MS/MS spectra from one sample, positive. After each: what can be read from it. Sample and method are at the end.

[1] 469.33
55.0549/23,67.0549/26 = C5H7+,69.0705/46 = C5H9+,81.0704/65 = C6H9+,83.0861/37,93.0702/32 = C7H9+,95.0860/100 = C7H11+,97.1016/26,105.0701/25 = C8H9+,107.0859/77 = C8H11+,109.1015/77 = C8H13+,119.0858/43 = C9H11+,121.1013/57,123.0806/31 = C8H11O+,123.1173/32 = C9H15+,125.0962/23,131.0854/22 = C10H11+,133.1012/44,135.1170/43 = C10H15+,137.1328/22,145.1012/32 = C11H13+,147.1171/34 = C11H15+,149.0962/22 = C10H13O+,157.1014/21 = C12H13+,159.1167/34 = C12H15+,165.0911/21,173.1327/21 = C13H17+,469.3346/49 = C30H45O4+ precursor
Which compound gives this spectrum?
[M+H]+ of C30H44O4; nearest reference CC1(C(=O)O)CCC2(C)CCC3(C)C(=C2C1)CC(=O)C1C2(C)CCC(=O)C(C)(C)C2CCC13C, or a close isomer. Observed at 5.9 min.

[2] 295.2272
55.0549/29 = C4H7+,67.0549/75 = C5H7+,69.0705/70 = C5H9+,79.0548/52 = C6H7+,81.0340/67 = C5H5O+,81.0704/85 = C6H9+,83.0497/20 = C5H7O+,83.0861/37 = C6H11+,91.0547/32 = C7H7+,93.0704/61 = C7H9+,95.0496/73 = C6H7O+,95.0859/51 = C7H11+,97.1017/19 = C7H13+,105.0703/33 = C8H9+,107.0859/62 = C8H11+,109.0652/9 = C7H9O+,109.1014/54 = C8H13+,119.0857/29 = C9H11+,121.1015/38,123.1171/22 = C9H15+,125.0960/18 = C8H13O+,133.1010/33,135.1167/21 = C10H15+,147.1170/24 = C11H15+,151.1118/100 = C10H15O+,161.1323/18 = C12H17+,165.1273/22 = C11H17O+,277.2160/22 = C18H29O2+ loss of H2O
What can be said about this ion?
Lipid FA 18:3;O (C18H30O3, [M+H]+), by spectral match. (fatty acid). Observed at 6.0 min.

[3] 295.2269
55.0550/33 = C4H7+,57.0706/23 = C4H9+,63.9920/41,67.0549/100 = C5H7+,69.0705/39 = C5H9+,71.0862/37 = C5H11+,79.0549/56 = C6H7+,81.0705/96 = C6H9+,83.0862/47 = C6H11+,93.0704/100 = C7H9+,95.0861/79 = C7H11+,97.0652/16 = C6H9O+,97.1017/47 = C7H13+,99.0807/21 = C6H11O+,105.0702/21 = C8H9+,107.0860/90 = C8H11+,109.1015/82 = C8H13+,119.0857/32 = C9H11+,121.1015/74,125.0963/43 = C8H13O+,133.1012/39,135.1171/68 = C10H15+,137.0961/18 = C9H13O+,147.1169/26 = C11H15+,149.1324/25 = C11H17+,151.1121/23 = C10H15O+,161.1329/19 = C12H17+,277.2163/17 = C18H29O2+ loss of H2O
Which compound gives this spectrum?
FA 18:3;O, C18H30O3, [M+H]+ (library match). Compound class: fatty acid. Observed at 5.9 min.

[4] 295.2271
55.0550/38 = C4H7+,57.0707/28 = C4H9+,67.0550/81 = C5H7+,69.0706/92 = C5H9+,71.0862/19 = C5H11+,79.0549/64 = C6H7+,81.0342/55 = C5H5O+,81.0705/96 = C6H9+,83.0497/33 = C5H7O+,83.0861/36 = C6H11+,91.0547/31 = C7H7+,93.0704/93 = C7H9+,95.0497/83 = C6H7O+,95.0860/69 = C7H11+,97.1018/25 = C7H13+,105.0704/43 = C8H9+,107.0861/87 = C8H11+,109.0652/23 = C7H9O+,109.1017/47 = C8H13+,119.0858/27 = C9H11+,121.1014/40,125.0966/30 = C8H13O+,133.1015/55,135.1171/31 = C10H15+,147.1169/32 = C11H15+,151.1120/100 = C10H15O+,161.1325/35 = C12H17+,277.2171/37 = C18H29O2+ loss of H2O
Annotation?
[M+H]+ of FA 18:3;O, C18H30O3; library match, given at the level the spectrum supports. Class: fatty acid. Observed at 6.0 min.

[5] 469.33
57.0706/24,67.0549/29 = C5H7+,69.0705/64 = C5H9+,81.0704/84 = C6H9+,83.0860/50,93.0703/52 = C7H9+,95.0860/99 = C7H11+,97.1016/27,105.0703/48 = C8H9+,107.0859/91 = C8H11+,109.1016/100 = C8H13+,111.0808/27,119.0859/50 = C9H11+,121.1015/60,123.0806/25 = C8H11O+,123.1172/41 = C9H15+,125.0965/23,133.1012/59,135.1170/62 = C10H15+,145.1014/29 = C11H13+,147.1168/43 = C11H15+,149.0968/35 = C10H13O+,159.1169/36 = C12H15+,161.1326/24 = C12H17+,171.1167/35 = C13H15+,173.1327/30 = C13H17+,175.1483/25 = C13H19+,469.3317/98 = C30H45O4+ precursor
Which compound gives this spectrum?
Level 3: C30H44O4 | [M+H]+ | CC1(C(=O)O)CCC2(C)CCC3(C)C(=C2C1)CC(=O)C1C2(C)CCC(=O)C(C)(C)C2CCC13C or isomer. Observed at 6.0 min.

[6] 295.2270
55.0550/38 = C4H7+,57.0708/27 = C4H9+,63.9926/50,67.0550/94 = C5H7+,69.0706/45 = C5H9+,71.0863/94 = C5H11+,79.0549/50 = C6H7+,81.0705/100 = C6H9+,83.0498/17 = C5H7O+,83.0862/54 = C6H11+,91.0547/29 = C7H7+,93.0705/86 = C7H9+,95.0861/78 = C7H11+,97.1019/18 = C7H13+,99.0810/51 = C6H11O+,105.0703/35 = C8H9+,107.0860/51 = C8H11+,109.1016/37 = C8H13+,119.0858/37 = C9H11+,121.1014/41,133.1018/36,135.1171/38 = C10H15+,137.0963/18 = C9H13O+,147.1170/27 = C11H15+,151.1123/36 = C10H15O+,161.1331/24 = C12H17+,179.1433/47 = C12H19O+,277.2165/18 = C18H29O2+ loss of H2O
Identity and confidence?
C18H30O3, seen as [M+H]+: FA 18:3;O. (fatty acid). Observed at 5.9 min.

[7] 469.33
55.0550/19,63.9540/39,67.0549/32 = C5H7+,69.0706/45 = C5H9+,81.0705/67 = C6H9+,83.0862/28,93.0705/41 = C7H9+,95.0861/100 = C7H11+,107.0860/77 = C8H11+,109.1016/84 = C8H13+,119.0859/31 = C9H11+,121.0652/18 = C8H9O+,121.1016/53,123.0807/24 = C8H11O+,123.1169/27 = C9H15+,133.1015/24,135.1171/35 = C10H15+,145.1014/25 = C11H13+,147.1171/22 = C11H15+,149.1325/18 = C11H17+,159.1171/22 = C12H15+,163.1478/21 = C12H19+,173.1328/24 = C13H17+,187.1116/18,287.1650/49,313.1808/67,329.2115/21,451.3227/30 = C30H43O3+ loss of H2O
Which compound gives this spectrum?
Level 3: C30H44O4 | [M+H]+ | CC1(C(=O)O)CCC2(C)CCC3(C)C(=C2C1)CC(=O)C1C2(C)CCC(=O)C(C)(C)C2CCC13C or isomer. Observed at 5.9 min.

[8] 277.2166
55.0550/26 = C4H7+,57.0707/13 = C4H9+,64.0635/14,67.0549/45 = C5H7+,69.0706/38 = C5H9+,71.0862/15 = C5H11+,79.0548/53 = C6H7+,81.0341/23 = C5H5O+,81.0705/61 = C6H9+,83.0496/13 = C5H7O+,83.0861/16 = C6H11+,91.0547/19 = C7H7+,93.0704/100 = C7H9+,95.0496/22 = C6H7O+,95.0860/46 = C7H11+,105.0702/23 = C8H9+,107.0859/67 = C8H11+,109.1016/27 = C8H13+,119.0858/22 = C9H11+,121.1015/45,133.1012/23,135.1170/44 = C10H15+,147.1169/22 = C11H15+,149.1326/26 = C11H17+,151.1118/18 = C10H15O+,161.1327/17 = C12H17+,235.1694/20,277.2165/32 = C18H29O2+ precursor
Annotation?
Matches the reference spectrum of FA 18:4: C18H28O2, ion [M+H]+. Compound class: fatty acid. Co-elutes with scan 2, which gives this ion as a fragment: possibly formed in the source. Observed at 5.9 min.

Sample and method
Sample origin: Euphorbiaceae
MS platform: Q-Exactive Plus
Preparation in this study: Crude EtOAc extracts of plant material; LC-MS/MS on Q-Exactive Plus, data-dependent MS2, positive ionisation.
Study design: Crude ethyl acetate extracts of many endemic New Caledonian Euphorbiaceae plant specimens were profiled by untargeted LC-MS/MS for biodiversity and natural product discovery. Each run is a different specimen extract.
Material: plant crude extract
Setting: New Caledonia
Method: Q-Exactive Plus, ddMS2, positive mode
Extract: ethyl acetate
Dataset: New Caledonian Euphorbiaceae part2
Repository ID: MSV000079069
